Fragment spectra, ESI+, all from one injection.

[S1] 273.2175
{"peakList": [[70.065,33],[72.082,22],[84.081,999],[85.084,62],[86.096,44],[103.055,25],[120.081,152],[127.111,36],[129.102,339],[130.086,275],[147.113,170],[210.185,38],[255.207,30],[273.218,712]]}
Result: C14H29N2O3+; most likely C14H28N2O3 as [M+H]+. No structure assigned. Class: Carboxylic acids and derivatives. Eluted at 6.5 min.
Candidates for C14H28N2O3 [M+H]+, with the chance of each: Lys-C8:0, CCCCCCCC(=O)NC(CCCCN)C(=O)O (0.30); N(6)-(Octanoyl)lysine, CCCCCCCC(=O)NCCCCC(N)C(=O)O (0.10); something else (0.60)
Fragment ions: 273.218 precursor; 147.113 C6H15N2O2+; 130.086 C6H12NO2+; 129.102 C6H13N2O+; 120.081 C8H10N+; 86.096 C5H12N+; 84.081 C5H10N+

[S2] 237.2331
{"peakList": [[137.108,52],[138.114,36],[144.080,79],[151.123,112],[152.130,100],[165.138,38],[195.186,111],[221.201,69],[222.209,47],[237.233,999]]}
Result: The ion is C15H29N2+. Class: Azoles. Eluted at 10.2 min.
Fragment ions: 237.233 precursor; 221.201 C14H25N2+ (loss of CH4); 195.186 C12H23N2+ (loss of C3H6); 165.138 C10H17N2+ (loss of C5H12); 151.123 C9H15N2+ (loss of C6H14); 137.108 C8H13N2+

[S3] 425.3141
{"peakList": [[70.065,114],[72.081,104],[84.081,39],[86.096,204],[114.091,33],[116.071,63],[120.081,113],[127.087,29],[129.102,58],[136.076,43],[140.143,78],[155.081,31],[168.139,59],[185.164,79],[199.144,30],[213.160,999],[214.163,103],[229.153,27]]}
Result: The ion is C22H41N4O4+. Eluted at 5.9 min.
Fragment ions: 213.160 C11H21N2O2+; 185.164 C10H21N2O+; 168.139 C10H18NO+; 140.143 C9H18N+; 136.076 C8H10NO+; 129.102 C6H13N2O+; 120.081 C8H10N+; 116.071 C5H10NO2+; 86.096 C5H12N+; 72.081 C4H10N+; 70.065 C4H8N+

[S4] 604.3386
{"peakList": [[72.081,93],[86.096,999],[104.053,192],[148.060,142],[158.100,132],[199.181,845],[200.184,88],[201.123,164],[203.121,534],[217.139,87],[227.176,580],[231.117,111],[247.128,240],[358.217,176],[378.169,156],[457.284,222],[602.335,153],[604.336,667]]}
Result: C27H50N5O8S+; most likely C27H49N5O8S as [M+H]+. No structure assigned. Class: Carboxylic acids and derivatives. Eluted at 6.0 min.
Fragment ions: 378.169 C15H28N3O6S+; 247.128 C10H19N2O5+; 227.176 C12H23N2O2+; 203.121 C9H19N2OS+; 201.123 C9H17N2O3+; 199.181 C11H23N2O+; 158.100 C8H16NS+; 148.060 C5H10NO4+; 104.053 C4H10NS+; 86.096 C5H12N+; 72.081 C4H10N+

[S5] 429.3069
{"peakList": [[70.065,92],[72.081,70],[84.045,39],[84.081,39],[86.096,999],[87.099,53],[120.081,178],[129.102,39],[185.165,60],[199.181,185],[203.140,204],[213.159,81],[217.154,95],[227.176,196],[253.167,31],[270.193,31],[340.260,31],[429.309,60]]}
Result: C21H41N4O5+; most likely C21H40N4O5 as [M+H]+. No structure assigned. Eluted at 6.4 min.
Fragment ions: 429.309 precursor; 227.176 C12H23N2O2+; 217.154 C10H21N2O3+; 213.159 C11H21N2O2+; 203.140 C9H19N2O3+; 199.181 C11H23N2O+; 185.165 C10H21N2O+; 120.081 C8H10N+; 86.096 C5H12N+; 72.081 C4H10N+; 70.065 C4H8N+

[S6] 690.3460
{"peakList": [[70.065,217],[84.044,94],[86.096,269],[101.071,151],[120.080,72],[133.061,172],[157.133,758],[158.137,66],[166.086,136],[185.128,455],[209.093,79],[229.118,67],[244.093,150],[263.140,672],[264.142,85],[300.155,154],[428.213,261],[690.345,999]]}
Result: C32H48N7O10+; most likely C32H47N7O10 as [M+H]+. No structure assigned. Eluted at 6.1 min.
Candidates for C32H47N7O10 [M+H]+, with the chance of each: CC(C)CC(NC(=O)C(C)N)C(=O)NC(CC(=O)O)C(=O)NC(CCC(N)=O)C(=O)N1CCCC1C(=O)NC(Cc1ccccc1)C(=O)O (in silico) (0.17); something else (0.83)
Fragment ions: 690.345 precursor; 428.213 C18H30N5O7+; 263.140 C14H19N2O3+; 229.118 C10H17N2O4+; 209.093 C13H11N3+•; 185.128 C9H17N2O2+; 166.086 C9H12NO2+; 157.133 C8H17N2O+; 133.061 C4H9N2O3+; 120.080 C8H10N+; 101.071 C4H9N2O+; 86.096 C5H12N+; 84.044 C4H6NO+; 70.065 C4H8N+

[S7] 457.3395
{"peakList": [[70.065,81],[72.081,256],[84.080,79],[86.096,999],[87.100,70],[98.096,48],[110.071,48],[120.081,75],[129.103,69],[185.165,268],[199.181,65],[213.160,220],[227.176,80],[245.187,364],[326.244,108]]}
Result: C23H45N4O5+; most likely C23H44N4O5 as [M+H]+. No structure assigned. Eluted at 7.2 min.
Fragment ions: 326.244 C17H32N3O3+; 245.187 C12H25N2O3+; 227.176 C12H23N2O2+; 213.160 C11H21N2O2+; 199.181 C11H23N2O+; 185.165 C10H21N2O+; 129.103 C6H13N2O+; 120.081 C8H10N+; 110.071 C5H8N3+; 98.096 C6H12N+; 86.096 C5H12N+; 84.080 C5H10N+; 72.081 C4H10N+; 70.065 C4H8N+

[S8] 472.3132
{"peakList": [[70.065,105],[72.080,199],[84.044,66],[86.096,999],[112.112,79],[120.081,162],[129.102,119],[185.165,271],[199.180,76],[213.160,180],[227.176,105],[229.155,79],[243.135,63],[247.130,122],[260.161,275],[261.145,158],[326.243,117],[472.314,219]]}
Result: C22H42N5O6+; most likely C22H41N5O6 as [M+H]+. No structure assigned. Eluted at 5.6 min.
Fragment ions: 472.314 precursor; 326.243 C17H32N3O3+; 261.145 C11H21N2O5+; 260.161 C11H22N3O4+; 247.130 C10H19N2O5+; 243.135 C11H19N2O4+; 229.155 C11H21N2O3+; 227.176 C12H23N2O2+; 213.160 C11H21N2O2+; 199.180 C11H23N2O+; 185.165 C10H21N2O+; 129.102 C6H13N2O+; 120.081 C8H10N+; 112.112 C7H14N+; 86.096 C5H12N+; 84.044 C4H6NO+; 72.080 C4H10N+; 70.065 C4H8N+

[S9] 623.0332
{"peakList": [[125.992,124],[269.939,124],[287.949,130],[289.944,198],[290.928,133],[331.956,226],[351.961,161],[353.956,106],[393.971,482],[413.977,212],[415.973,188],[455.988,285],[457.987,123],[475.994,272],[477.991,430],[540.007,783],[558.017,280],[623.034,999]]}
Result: Not annotated. Eluted at 10.5 min.

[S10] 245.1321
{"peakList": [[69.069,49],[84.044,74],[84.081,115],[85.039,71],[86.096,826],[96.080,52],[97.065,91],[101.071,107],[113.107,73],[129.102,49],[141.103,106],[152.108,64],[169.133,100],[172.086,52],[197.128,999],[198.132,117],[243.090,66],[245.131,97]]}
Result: C11H21N2O2S+; most likely C11H20N2O2S as [M+H]+. No structure assigned. Class: Carboximidic acids and derivatives. Eluted at 5.9 min.
Candidates for C11H20N2O2S [M+H]+, with the chance of each: 3-butan-2-yl-6-(2-methylsulfanylethyl)piperazine-2,5-dione, CCC(C)C1NC(=O)C(CCSC)NC1=O (in silico) (0.06); cyclo(L-leucyl-methionyl), CSCCC1NC(=O)C(CC(C)C)NC1=O (0.06); something else (0.88)
Fragment ions: 245.131 precursor; 197.128 C10H17N2O2+ (loss of CH4S); 169.133 C9H17N2O+ (loss of C2H4OS); 152.108 C9H14NO+ (loss of C2H7NOS); 129.102 C6H13N2O+; 113.107 C6H13N2+; 101.071 C4H9N2O+; 97.065 C6H9O+; 96.080 C6H10N+; 86.096 C5H12N+; 85.039 C3H5N2O+; 84.081 C5H10N+; 84.044 C4H6NO+; 69.069 C5H9+

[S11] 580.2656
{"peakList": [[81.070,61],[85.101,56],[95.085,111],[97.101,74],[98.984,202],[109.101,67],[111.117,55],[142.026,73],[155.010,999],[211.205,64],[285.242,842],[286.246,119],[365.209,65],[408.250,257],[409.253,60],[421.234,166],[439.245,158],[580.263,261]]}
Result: C22H48NO12P2+; most likely C22H47NO12P2 as [M+H]+. No structure assigned. Class: Glycerophospholipids. Eluted at 9.7 min.
Candidates for C22H47NO12P2 [M+H]+, with the chance of each: CCCCCCCCCCCCCC(=O)OCC(O)COP(=O)(O)OCC(O)COP(=O)(O)OCCN (in silico) (0.17); CCCCCCCCCCCCCC(=O)OC(COP(=O)(O)OCCN)COP(=O)(O)OCC(O)CO (in silico) (0.06); something else (0.77)
Fragment ions: 580.263 precursor; 439.245 C20H40O8P+; 421.234 C20H38O7P+; 408.250 C19H39NO6P+; 365.209 C17H34O6P+; 285.242 C17H33O3+; 211.205 C14H27O+; 155.010 C3H8O5P+; 142.026 C2H9NO4P+; 111.117 C8H15+; 109.101 C8H13+; 98.984 H4O4P+; 97.101 C7H13+; 95.085 C7H11+; 85.101 C6H13+; 81.070 C6H9+

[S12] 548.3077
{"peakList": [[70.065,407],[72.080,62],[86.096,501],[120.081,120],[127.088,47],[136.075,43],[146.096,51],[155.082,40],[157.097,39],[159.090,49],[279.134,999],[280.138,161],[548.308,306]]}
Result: The ion is C27H42N5O7+. Class: Polypeptides. Eluted at 6.1 min.
Fragment ions: 548.308 precursor; 279.134 C14H19N2O4+; 146.096 C10H12N+; 136.075 C8H10NO+; 120.081 C8H10N+; 86.096 C5H12N+; 72.080 C4H10N+; 70.065 C4H8N+

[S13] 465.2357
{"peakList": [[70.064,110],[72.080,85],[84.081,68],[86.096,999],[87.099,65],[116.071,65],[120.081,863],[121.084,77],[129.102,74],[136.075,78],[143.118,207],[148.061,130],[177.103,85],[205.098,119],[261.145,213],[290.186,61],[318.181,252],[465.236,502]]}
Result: C22H33N4O7+; most likely C22H32N4O7 as [M+H]+. No structure assigned. Class: Polypeptides. Eluted at 5.6 min.
Candidates for C22H32N4O7 [M+H]+, with the chance of each: CC(C)CC(NC(=O)C(Cc1ccccc1)NC(=O)CN)C(=O)NC(CCC(=O)O)C(=O)O (in silico) (0.13); something else (0.87)
Fragment ions: 465.236 precursor; 318.181 C17H24N3O3+; 290.186 C16H24N3O2+; 261.145 C11H21N2O5+; 205.098 C11H13N2O2+; 177.103 C10H13N2O+; 148.061 C5H10NO4+; 143.118 C7H15N2O+; 129.102 C6H13N2O+; 120.081 C8H10N+; 116.071 C5H10NO2+; 86.096 C5H12N+; 84.081 C5H10N+; 72.080 C4H10N+; 70.064 C4H8N+

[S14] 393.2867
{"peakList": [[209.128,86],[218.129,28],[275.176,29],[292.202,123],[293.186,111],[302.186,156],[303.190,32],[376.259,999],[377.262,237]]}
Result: The ion is C21H37N4O3+. Class: Benzene and substituted derivatives. Eluted at 10.5 min.
Fragment ions: 376.259 C21H34N3O3+ (loss of NH3); 302.186 C19H26O3+•; 293.186 C16H25N2O3+; 292.202 C16H26N3O2+; 209.128 C11H17N2O2+

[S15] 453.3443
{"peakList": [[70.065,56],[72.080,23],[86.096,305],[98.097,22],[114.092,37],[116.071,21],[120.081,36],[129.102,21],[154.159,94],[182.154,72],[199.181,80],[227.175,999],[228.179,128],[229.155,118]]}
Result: The ion is C24H45N4O4+. Class: Carboxylic acids and derivatives. Eluted at 6.7 min.
Fragment ions: 229.155 C11H21N2O3+; 227.175 C12H23N2O2+; 199.181 C11H23N2O+; 182.154 C11H20NO+; 154.159 C10H20N+; 86.096 C5H12N+; 70.065 C4H8N+

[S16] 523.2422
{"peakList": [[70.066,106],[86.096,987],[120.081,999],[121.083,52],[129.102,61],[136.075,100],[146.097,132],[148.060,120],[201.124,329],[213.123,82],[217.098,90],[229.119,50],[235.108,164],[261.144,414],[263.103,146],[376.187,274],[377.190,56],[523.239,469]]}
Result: C24H35N4O9+; most likely C24H34N4O9 as [M+H]+. No structure assigned. Class: Polypeptides. Eluted at 5.6 min.
Candidates for C24H34N4O9 [M+H]+, with the chance of each: CC(C)CC(NC(=O)C(CC(=O)O)NC(=O)C(N)Cc1ccccc1)C(=O)NC(CCC(=O)O)C(=O)O (in silico) (0.16); something else (0.84)
Fragment ions: 523.239 precursor; 376.187 C19H26N3O5+; 263.103 C13H15N2O4+; 261.144 C11H21N2O5+; 235.108 C12H15N2O3+; 229.119 C10H17N2O4+; 217.098 C12H13N2O2+; 213.123 C10H17N2O3+; 201.124 C9H17N2O3+; 148.060 C5H10NO4+; 146.097 C10H12N+; 136.075 C8H10NO+; 129.102 C6H13N2O+; 120.081 C8H10N+; 86.096 C5H12N+; 70.066 C4H8N+

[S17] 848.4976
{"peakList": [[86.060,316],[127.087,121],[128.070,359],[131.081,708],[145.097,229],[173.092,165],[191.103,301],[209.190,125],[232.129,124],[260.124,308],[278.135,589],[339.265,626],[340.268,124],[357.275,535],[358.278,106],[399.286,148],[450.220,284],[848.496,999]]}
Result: C38H70N7O14+; most likely C38H69N7O14 as [M+H]+. No structure assigned. Eluted at 10.4 min.
Candidates for C38H69N7O14 [M+H]+, with the chance of each: CCCCCCCCCCCC(O)CC(=O)NC(CCCN(O)C(C)=O)C(=O)NC(CCCN(O)C(C)=O)C(=O)NC(CO)C(=O)NC(CCCN(O)C(C)=O)C(=O)O (in silico) (0.20); something else (0.80)
Fragment ions: 848.496 precursor; 339.265 C19H35N2O3+; 209.190 C14H25O+; 173.092 C7H13N2O3+; 145.097 C6H13N2O2+; 131.081 C5H11N2O2+; 128.070 C6H10NO2+; 127.087 C6H11N2O+; 86.060 C4H8NO+

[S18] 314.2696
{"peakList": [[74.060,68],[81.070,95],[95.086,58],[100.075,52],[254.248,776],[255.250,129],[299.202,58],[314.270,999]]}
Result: The ion is C18H36NO3+. Eluted at 11.1 min.
Fragment ions: 314.270 precursor; 254.248 C16H32NO+ (loss of C2H4O2); 100.075 C5H10NO+; 95.086 C7H11+; 81.070 C6H9+; 74.060 C3H8NO+

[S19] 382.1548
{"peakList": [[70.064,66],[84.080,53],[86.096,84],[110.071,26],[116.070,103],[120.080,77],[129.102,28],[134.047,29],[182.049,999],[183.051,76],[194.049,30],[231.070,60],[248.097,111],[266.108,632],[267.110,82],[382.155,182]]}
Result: C16H24N5O4S+; most likely C16H23N5O4S as [M+H]+. No structure assigned. Class: Purine nucleosides. Eluted at 6.7 min.
Candidates for C16H23N5O4S [M+H]+, with the chance of each: CSc1nc(NCC=C(C)CO)c2ncn(C3CC(O)C(CO)O3)c2n1 (in silico) (0.20); something else (0.80)
Fragment ions: 382.155 precursor; 266.108 C11H16N5OS+; 248.097 C11H14N5S+; 231.070 C11H11N4S+; 182.049 C6H8N5S+; 120.080 C8H10N+; 116.070 C5H10NO2+; 86.096 C5H12N+; 84.080 C5H10N+; 70.064 C4H8N+

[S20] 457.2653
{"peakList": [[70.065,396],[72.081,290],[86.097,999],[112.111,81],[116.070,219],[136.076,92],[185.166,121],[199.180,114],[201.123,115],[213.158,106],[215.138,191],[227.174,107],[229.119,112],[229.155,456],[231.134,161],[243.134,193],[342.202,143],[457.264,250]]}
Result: C21H37N4O7+; most likely C21H36N4O7 as [M+H]+. No structure assigned. Eluted at 5.6 min.
Fragment ions: 457.264 precursor; 342.202 C16H28N3O5+; 243.134 C11H19N2O4+; 231.134 C10H19N2O4+; 229.155 C11H21N2O3+; 229.119 C10H17N2O4+; 227.174 C12H23N2O2+; 215.138 C10H19N2O3+; 213.158 C11H21N2O2+; 201.123 C9H17N2O3+; 199.180 C11H23N2O+; 185.166 C10H21N2O+; 136.076 C8H10NO+; 116.070 C5H10NO2+; 112.111 C7H14N+; 86.097 C5H12N+; 72.081 C4H10N+; 70.065 C4H8N+

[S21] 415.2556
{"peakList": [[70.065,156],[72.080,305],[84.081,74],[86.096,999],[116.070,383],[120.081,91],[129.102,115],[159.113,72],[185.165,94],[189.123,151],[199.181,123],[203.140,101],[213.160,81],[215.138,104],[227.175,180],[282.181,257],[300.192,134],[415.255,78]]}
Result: C19H35N4O6+; most likely C19H34N4O6 as [M+H]+. No structure assigned. Eluted at 5.5 min.
Fragment ions: 415.255 precursor; 300.192 C14H26N3O4+; 282.181 C14H24N3O3+; 227.175 C12H23N2O2+; 215.138 C10H19N2O3+; 213.160 C11H21N2O2+; 203.140 C9H19N2O3+; 199.181 C11H23N2O+; 189.123 C8H17N2O3+; 185.165 C10H21N2O+; 159.113 C7H15N2O2+; 129.102 C6H13N2O+; 120.081 C8H10N+; 116.070 C5H10NO2+; 86.096 C5H12N+; 84.081 C5H10N+; 72.080 C4H10N+; 70.065 C4H8N+

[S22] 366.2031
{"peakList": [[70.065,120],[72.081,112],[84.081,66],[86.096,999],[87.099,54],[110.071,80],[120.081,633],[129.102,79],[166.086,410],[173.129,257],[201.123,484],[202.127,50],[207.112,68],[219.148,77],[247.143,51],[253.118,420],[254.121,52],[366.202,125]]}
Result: C18H28N3O5+; most likely C18H27N3O5 as [M+H]+. No structure assigned. Class: Polypeptides. Eluted at 5.8 min.
Candidates for C18H27N3O5 [M+H]+, with the chance of each: Ile-Ser-Phe, CCC(C)C(N)C(=O)NC(CO)C(=O)NC(Cc1ccccc1)C(=O)O (0.50); Leu-Ser-Phe, CC(C)CC(N)C(=O)NC(CO)C(=O)NC(Cc1ccccc1)C(=O)O (0.12); something else (0.38)
Fragment ions: 366.202 precursor; 253.118 C12H17N2O4+; 247.143 C14H19N2O2+; 219.148 C13H19N2O+; 207.112 C11H15N2O2+; 201.123 C9H17N2O3+; 173.129 C8H17N2O2+; 166.086 C9H12NO2+; 129.102 C6H13N2O+; 120.081 C8H10N+; 110.071 C5H8N3+; 86.096 C5H12N+; 84.081 C5H10N+; 72.081 C4H10N+; 70.065 C4H8N+

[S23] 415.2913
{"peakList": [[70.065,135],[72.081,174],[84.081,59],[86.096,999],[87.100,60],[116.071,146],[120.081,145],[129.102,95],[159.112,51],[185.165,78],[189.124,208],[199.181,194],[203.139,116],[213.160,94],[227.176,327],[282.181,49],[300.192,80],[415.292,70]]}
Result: C20H39N4O5+; most likely C20H38N4O5 as [M+H]+. No structure assigned. Eluted at 5.5 min.
Fragment ions: 415.292 precursor; 300.192 C14H26N3O4+; 282.181 C14H24N3O3+; 227.176 C12H23N2O2+; 213.160 C11H21N2O2+; 203.139 C9H19N2O3+; 199.181 C11H23N2O+; 189.124 C8H17N2O3+; 185.165 C10H21N2O+; 159.112 C7H15N2O2+; 129.102 C6H13N2O+; 120.081 C8H10N+; 116.071 C5H10NO2+; 86.096 C5H12N+; 84.081 C5H10N+; 72.081 C4H10N+; 70.065 C4H8N+

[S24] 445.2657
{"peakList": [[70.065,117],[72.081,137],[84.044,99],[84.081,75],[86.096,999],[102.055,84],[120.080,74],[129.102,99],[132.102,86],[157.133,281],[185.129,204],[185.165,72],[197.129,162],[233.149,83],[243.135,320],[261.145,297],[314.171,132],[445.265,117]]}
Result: C20H37N4O7+; most likely C20H36N4O7 as [M+H]+. No structure assigned. Class: Polypeptides. Eluted at 5.8 min.
Fragment ions: 445.265 precursor; 314.171 C14H24N3O5+; 261.145 C11H21N2O5+; 243.135 C11H19N2O4+; 233.149 C10H21N2O4+; 197.129 C10H17N2O2+; 185.165 C10H21N2O+; 185.129 C9H17N2O2+; 157.133 C8H17N2O+; 132.102 C6H14NO2+; 129.102 C6H13N2O+; 120.080 C8H10N+; 102.055 C4H8NO2+; 86.096 C5H12N+; 84.081 C5H10N+; 84.044 C4H6NO+; 72.081 C4H10N+; 70.065 C4H8N+

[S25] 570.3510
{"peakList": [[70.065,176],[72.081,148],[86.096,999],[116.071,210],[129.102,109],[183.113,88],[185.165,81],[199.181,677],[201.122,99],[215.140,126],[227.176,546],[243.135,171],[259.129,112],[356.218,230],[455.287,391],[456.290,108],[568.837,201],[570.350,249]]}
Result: C27H48N5O8+; most likely C27H47N5O8 as [M+H]+. No structure assigned. Class: Polypeptides. Eluted at 6.4 min.
Fragment ions: 570.350 precursor; 455.287 C22H39N4O6+; 356.218 C17H30N3O5+; 259.129 C11H19N2O5+; 243.135 C11H19N2O4+; 227.176 C12H23N2O2+; 215.140 C10H19N2O3+; 199.181 C11H23N2O+; 185.165 C10H21N2O+; 183.113 C9H15N2O2+; 129.102 C6H13N2O+; 116.071 C5H10NO2+; 86.096 C5H12N+; 72.081 C4H10N+; 70.065 C4H8N+

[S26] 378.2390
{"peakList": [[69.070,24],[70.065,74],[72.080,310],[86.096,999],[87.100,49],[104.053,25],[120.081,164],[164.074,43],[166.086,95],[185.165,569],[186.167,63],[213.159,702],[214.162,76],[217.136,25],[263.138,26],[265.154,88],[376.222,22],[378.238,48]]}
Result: C20H32N3O4+; most likely C20H31N3O4 as [M+H]+. No structure assigned. Class: Polypeptides. Eluted at 6.2 min.
Candidates for C20H31N3O4 [M+H]+, with the chance of each: Ile-Val-Phe, CCC(C)C(N)C(=O)NC(C(=O)NC(Cc1ccccc1)C(=O)O)C(C)C (0.44); Leu-Val-Phe, CC(C)CC(N)C(=O)NC(C(=O)NC(Cc1ccccc1)C(=O)O)C(C)C (0.04); Val-Ile-Phe, CCC(C)C(NC(=O)C(N)C(C)C)C(=O)NC(Cc1ccccc1)C(=O)O (0.03); something else (0.49)
Fragment ions: 378.238 precursor; 265.154 C14H21N2O3+; 213.159 C11H21N2O2+; 185.165 C10H21N2O+; 166.086 C9H12NO2+; 120.081 C8H10N+; 86.096 C5H12N+; 72.080 C4H10N+; 70.065 C4H8N+

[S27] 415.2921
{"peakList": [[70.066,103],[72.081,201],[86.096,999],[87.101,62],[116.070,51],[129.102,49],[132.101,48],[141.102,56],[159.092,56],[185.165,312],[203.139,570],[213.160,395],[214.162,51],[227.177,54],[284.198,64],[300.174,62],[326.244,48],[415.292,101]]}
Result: C20H39N4O5+; most likely C20H38N4O5 as [M+H]+. No structure assigned. Eluted at 6.1 min.
Fragment ions: 415.292 precursor; 326.244 C17H32N3O3+ (loss of C3H7NO2); 284.198 C14H26N3O3+; 213.160 C11H21N2O2+; 203.139 C9H19N2O3+; 185.165 C10H21N2O+; 159.092 C10H11N2+; 141.102 C7H13N2O+; 129.102 C6H13N2O+; 116.070 C5H10NO2+; 86.096 C5H12N+; 72.081 C4H10N+; 70.066 C4H8N+

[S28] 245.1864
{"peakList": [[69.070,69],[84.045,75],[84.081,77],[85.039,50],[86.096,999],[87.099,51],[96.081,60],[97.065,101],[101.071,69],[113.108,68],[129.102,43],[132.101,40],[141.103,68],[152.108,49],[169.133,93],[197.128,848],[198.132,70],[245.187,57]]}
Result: C12H25N2O3+; most likely C12H24N2O3 as [M+H]+. No structure assigned. Class: Carboxylic acids and derivatives. Eluted at 6.0 min.
Fragment ions: 245.187 precursor; 197.128 C10H17N2O2+ (loss of C2H8O); 169.133 C9H17N2O+ (loss of C3H8O2); 141.103 C7H13N2O+; 129.102 C6H13N2O+; 113.108 C6H13N2+; 101.071 C4H9N2O+; 97.065 C6H9O+; 96.081 C6H10N+; 86.096 C5H12N+; 85.039 C3H5N2O+; 84.081 C5H10N+; 84.045 C4H6NO+; 69.070 C5H9+

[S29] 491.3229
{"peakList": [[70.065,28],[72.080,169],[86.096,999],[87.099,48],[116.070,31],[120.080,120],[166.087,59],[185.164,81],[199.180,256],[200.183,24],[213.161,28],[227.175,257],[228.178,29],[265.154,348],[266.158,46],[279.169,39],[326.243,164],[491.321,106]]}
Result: C26H43N4O5+; most likely C26H42N4O5 as [M+H]+. No structure assigned. Class: Polypeptides. Eluted at 7.3 min.
Candidates for C26H42N4O5 [M+H]+, with the chance of each: CC(C)CC(N)C(=O)NC(CC(C)C)C(=O)NC(C(=O)NC(Cc1ccccc1)C(=O)O)C(C)C (0.13); CCC(C)C(NC(=O)C(N)CC(C)C)C(=O)NC(C(=O)NC(Cc1ccccc1)C(=O)O)C(C)C (in silico) (0.03); something else (0.84)
Fragment ions: 491.321 precursor; 326.243 C17H32N3O3+; 265.154 C14H21N2O3+; 227.175 C12H23N2O2+; 199.180 C11H23N2O+; 185.164 C10H21N2O+; 166.087 C9H12NO2+; 120.080 C8H10N+; 86.096 C5H12N+; 72.080 C4H10N+

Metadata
Source: Vibrio coralliilyticus
Mass spectrometer: impact II
Study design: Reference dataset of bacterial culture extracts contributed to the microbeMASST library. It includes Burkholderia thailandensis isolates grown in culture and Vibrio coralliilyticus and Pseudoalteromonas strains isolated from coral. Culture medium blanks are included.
Sample metadata: material: bacterial culture from coral isolate; extract: fresh (wet) material
Tags: microbeMAAST, Burkholderia, Virbrio
